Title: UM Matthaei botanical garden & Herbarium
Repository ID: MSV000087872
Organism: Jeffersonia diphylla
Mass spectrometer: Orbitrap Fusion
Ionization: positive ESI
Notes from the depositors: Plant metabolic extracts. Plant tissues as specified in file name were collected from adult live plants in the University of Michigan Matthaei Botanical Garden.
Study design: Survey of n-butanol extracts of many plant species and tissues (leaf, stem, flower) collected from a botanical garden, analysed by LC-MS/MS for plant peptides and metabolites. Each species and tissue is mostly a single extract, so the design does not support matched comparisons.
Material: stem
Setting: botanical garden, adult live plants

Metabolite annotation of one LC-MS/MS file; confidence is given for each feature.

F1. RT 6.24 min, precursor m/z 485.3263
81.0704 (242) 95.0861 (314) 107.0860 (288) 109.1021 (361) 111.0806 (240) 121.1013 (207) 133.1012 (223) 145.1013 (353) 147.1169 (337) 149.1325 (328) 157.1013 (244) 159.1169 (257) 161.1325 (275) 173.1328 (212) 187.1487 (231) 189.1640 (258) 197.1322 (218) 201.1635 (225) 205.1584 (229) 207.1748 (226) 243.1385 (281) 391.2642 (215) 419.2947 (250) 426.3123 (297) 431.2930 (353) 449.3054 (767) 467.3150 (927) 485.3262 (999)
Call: The ion is C30H45O5+. Confidence 1.00.

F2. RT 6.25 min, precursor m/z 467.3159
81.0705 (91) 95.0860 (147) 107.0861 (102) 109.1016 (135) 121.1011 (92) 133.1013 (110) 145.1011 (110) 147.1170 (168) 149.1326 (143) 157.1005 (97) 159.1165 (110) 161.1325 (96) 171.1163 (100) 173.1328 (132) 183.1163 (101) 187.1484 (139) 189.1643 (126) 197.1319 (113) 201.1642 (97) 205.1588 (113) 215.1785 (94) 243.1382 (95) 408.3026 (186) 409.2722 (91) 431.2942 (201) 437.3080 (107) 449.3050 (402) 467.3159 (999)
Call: The ion is C30H43O4+. Confidence 1.00.

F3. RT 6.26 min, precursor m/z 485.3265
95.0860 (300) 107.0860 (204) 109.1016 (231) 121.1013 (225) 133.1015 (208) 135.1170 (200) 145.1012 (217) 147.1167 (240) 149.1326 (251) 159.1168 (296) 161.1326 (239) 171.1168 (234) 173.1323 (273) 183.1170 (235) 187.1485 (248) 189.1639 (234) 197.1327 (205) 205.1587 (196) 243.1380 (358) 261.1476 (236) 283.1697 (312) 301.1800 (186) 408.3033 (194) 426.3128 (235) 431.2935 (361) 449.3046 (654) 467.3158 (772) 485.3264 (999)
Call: The ion is C30H45O5+. Confidence 1.00.

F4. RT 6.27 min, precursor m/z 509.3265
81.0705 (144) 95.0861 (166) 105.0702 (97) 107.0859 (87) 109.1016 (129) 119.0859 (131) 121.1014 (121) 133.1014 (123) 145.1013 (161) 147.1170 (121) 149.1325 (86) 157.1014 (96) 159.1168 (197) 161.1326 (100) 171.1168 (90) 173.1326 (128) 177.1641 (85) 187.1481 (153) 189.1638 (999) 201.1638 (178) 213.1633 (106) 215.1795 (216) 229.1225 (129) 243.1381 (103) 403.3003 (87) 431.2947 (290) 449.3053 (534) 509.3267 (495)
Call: Best ion formula, uncertain: C32H45O5+. Confidence 0.82.

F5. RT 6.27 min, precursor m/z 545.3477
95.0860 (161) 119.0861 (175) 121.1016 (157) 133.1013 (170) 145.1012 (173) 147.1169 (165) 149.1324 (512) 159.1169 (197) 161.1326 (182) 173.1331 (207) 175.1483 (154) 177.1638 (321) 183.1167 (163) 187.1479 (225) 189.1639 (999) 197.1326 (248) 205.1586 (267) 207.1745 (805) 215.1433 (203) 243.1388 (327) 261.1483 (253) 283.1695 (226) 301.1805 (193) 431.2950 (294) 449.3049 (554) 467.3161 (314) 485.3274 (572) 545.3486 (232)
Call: Assigned ions: 485.3274 C30H45O5+, 207.1745 C14H23O+. The ion is C32H49O7+. Confidence 1.00.

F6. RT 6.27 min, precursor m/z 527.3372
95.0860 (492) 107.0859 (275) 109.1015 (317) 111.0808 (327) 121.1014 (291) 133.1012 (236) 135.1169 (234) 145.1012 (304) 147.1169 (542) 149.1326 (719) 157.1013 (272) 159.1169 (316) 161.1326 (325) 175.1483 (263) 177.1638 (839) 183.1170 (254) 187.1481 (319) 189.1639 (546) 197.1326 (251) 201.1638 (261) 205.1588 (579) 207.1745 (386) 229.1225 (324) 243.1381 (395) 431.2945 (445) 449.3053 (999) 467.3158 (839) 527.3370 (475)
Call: Peaks explained: 467.3158 C30H43O4+, 449.3053 C30H41O3+, 177.1638 C13H21+. The ion is C32H47O6+. Confidence 0.99.

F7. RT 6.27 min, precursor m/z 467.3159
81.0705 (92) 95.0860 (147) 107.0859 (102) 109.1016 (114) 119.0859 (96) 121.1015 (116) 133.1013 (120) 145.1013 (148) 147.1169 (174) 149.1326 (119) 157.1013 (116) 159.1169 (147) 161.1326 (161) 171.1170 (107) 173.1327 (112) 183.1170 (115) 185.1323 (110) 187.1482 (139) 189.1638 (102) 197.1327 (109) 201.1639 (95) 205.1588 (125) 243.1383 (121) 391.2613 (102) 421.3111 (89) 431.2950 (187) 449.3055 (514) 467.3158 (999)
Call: Main product ions: 449.3055 C30H41O3+, 431.2950 C30H39O2+. The ion is C30H43O4+. Confidence 0.99.

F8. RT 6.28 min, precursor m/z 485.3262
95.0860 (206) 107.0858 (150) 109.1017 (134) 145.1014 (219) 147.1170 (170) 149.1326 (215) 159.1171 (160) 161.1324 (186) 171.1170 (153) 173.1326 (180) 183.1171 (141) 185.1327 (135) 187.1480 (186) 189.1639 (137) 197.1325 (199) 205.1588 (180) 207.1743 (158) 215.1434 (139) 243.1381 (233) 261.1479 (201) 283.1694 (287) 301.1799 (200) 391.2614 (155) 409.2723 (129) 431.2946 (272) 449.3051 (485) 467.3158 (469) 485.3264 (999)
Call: Fragment formulas: 467.3158 C30H43O4+, 449.3051 C30H41O3+, 431.2946 C30H39O2+, 283.1694 C19H23O2+. The ion is C30H45O5+. Confidence 0.99.
